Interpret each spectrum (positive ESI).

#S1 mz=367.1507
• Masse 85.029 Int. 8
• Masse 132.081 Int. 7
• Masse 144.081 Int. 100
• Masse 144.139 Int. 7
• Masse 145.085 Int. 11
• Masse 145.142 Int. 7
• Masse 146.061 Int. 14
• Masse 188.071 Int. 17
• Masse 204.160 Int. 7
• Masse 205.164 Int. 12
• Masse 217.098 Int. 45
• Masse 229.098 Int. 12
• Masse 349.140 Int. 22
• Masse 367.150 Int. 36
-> C17H23N2O7+; most likely C17H22N2O7 as [M+H]+. No structure assigned. Observed at 2.5 min.
Peaks: 85.029: C4H5O2+; 132.081: C9H10N+; 144.081: C10H10N+; 144.139: C8H18NO+; 146.061: C9H8NO+; 188.071: C11H10NO2+; 217.098: C12H13N2O2+; 229.098: C13H13N2O2+; 367.150: precursor

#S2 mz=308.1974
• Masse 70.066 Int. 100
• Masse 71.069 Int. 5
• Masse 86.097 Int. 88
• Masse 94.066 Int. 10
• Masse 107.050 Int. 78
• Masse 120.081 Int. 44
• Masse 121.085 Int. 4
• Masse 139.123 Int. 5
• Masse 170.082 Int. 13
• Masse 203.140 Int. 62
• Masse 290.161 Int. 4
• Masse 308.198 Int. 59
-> Tentative composition C16H26N3O3+. Observed at 2.5 min.
Peaks: 70.066: C4H8N+; 86.097: C5H12N+; 94.066: C6H8N+; 107.050: C7H7O+; 120.081: C8H10N+; 170.082: C8H12NO3+; 203.140: C9H19N2O3+; 308.198: precursor

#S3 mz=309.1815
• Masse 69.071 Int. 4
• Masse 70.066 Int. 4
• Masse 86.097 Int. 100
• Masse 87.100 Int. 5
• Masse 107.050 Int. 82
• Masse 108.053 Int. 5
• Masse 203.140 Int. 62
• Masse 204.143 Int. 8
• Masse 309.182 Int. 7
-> C16H25N2O4+; most likely C16H24N2O4 as [M+H]+. No structure assigned. Class: Carboxylic acids and derivatives. Observed at 2.5 min.
Peaks: 69.071: C5H9+; 70.066: C4H8N+; 86.097: C5H12N+; 107.050: C7H7O+; 203.140: C9H19N2O3+; 309.182: precursor

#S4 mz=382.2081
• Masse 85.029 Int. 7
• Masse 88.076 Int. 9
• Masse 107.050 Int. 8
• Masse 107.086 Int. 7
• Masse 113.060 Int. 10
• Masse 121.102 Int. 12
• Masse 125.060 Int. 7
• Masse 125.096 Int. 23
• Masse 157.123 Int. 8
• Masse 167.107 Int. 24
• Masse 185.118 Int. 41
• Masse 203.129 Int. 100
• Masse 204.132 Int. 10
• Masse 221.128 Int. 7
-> C16H32NO9+; most likely C16H28O9 as [M+NH4]+. No structure assigned. Observed at 2.5 min.
Peaks: 85.029: C4H5O2+; 107.050: C7H7O+; 107.086: C8H11+; 113.060: C6H9O2+; 121.102: C9H13+; 125.060: C7H9O2+; 125.096: C8H13O+; 157.123: C9H17O2+; 167.107: C10H15O2+; 185.118: C10H17O3+; 203.129: C10H19O4+

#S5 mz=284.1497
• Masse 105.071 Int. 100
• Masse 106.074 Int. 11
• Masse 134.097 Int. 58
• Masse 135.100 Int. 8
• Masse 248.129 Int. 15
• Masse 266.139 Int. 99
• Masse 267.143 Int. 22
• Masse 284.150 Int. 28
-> C14H22NO5+; most likely C14H21NO5 as [M+H]+. No structure assigned. Observed at 2.4 min.
Peaks: 105.071: C8H9+; 134.097: C9H12N+; 248.129: C14H18NO3+; 266.139: C14H20NO4+; 284.150: precursor
Possible structures for C14H21NO5 [M+H]+ (probability): 11% 3,4,5,6-tetrahydroxy-2-(2-phenylethylamino)hexanal, O=CC(NCCc1ccccc1)C(O)C(O)C(O)CO; 5% OCC1OC(O)(CNCCc2ccccc2)C(O)C1O (in silico); 5% OC1COC(O)(CNCCc2ccccc2)C(O)C1O (in silico); 3% OCC1(O)OC(CNCCc2ccccc2)C(O)C1O; 76% none of these

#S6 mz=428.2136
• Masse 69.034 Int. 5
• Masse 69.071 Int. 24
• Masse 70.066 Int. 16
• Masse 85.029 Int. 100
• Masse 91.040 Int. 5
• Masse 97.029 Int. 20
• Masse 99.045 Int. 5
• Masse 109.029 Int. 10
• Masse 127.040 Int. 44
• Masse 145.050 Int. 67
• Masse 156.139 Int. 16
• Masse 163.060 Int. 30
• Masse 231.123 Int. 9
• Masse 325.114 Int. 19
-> C17H34NO11+; most likely C17H30O11 as [M+NH4]+. No structure assigned. Class: Fatty Acyls. Observed at 2.4 min.
Peaks: 69.034: C4H5O+; 69.071: C5H9+; 85.029: C4H5O2+; 91.040: C3H7O3+; 97.029: C5H5O2+; 99.045: C5H7O2+; 109.029: C6H5O2+; 127.040: C6H7O3+; 145.050: C6H9O4+; 156.139: C9H18NO+; 163.060: C6H11O5+; 231.123: C11H19O5+
Possible structures for C17H30O11 [M+NH4]+ (probability): 35% CC(C)=CCOC1OC(COC2OC(CO)C(O)C(O)C2O)C(O)C(O)C1O; 3% Lentztrehalose B, CC(C)=CCOC1C(CO)OC(OC2OC(CO)C(O)C(O)C2O)C(O)C1O; 62% none of these

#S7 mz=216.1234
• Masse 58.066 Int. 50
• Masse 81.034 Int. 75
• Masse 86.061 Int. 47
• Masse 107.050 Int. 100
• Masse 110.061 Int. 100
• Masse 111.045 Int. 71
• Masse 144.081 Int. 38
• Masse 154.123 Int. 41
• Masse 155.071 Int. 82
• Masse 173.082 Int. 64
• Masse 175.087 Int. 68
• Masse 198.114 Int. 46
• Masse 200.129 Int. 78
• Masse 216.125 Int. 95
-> The ion is C10H18NO4+. Observed at 2.5 min.
Peaks: 58.066: C3H8N+; 81.034: C5H5O+; 86.061: C4H8NO+; 107.050: C7H7O+; 110.061: C6H8NO+; 111.045: C6H7O2+; 144.081: C10H10N+; 154.123: C9H16NO+; 155.071: C8H11O3+; 173.082: C8H13O4+; 198.114: C10H16NO3+; 216.125: precursor

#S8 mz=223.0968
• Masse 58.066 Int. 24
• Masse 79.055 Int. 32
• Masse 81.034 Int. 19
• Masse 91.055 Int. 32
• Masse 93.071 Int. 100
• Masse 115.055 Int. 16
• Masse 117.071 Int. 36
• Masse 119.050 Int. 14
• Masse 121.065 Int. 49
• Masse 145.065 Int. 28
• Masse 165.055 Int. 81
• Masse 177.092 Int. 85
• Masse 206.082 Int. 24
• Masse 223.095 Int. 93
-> No annotation. Observed at 2.4 min.

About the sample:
Species: Cyrtopodium glutiniferum
Instrument: Q Exactive Plus
Preparation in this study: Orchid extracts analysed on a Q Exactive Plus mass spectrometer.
Study design: Extracts of the orchid Cyrtopodium glutiniferum from the Brazilian Atlantic Forest were profiled by LC-MS for bioprospecting of potentially therapeutic compounds. Runs come from two sample groups, each with three samples injected in triplicate.
Study: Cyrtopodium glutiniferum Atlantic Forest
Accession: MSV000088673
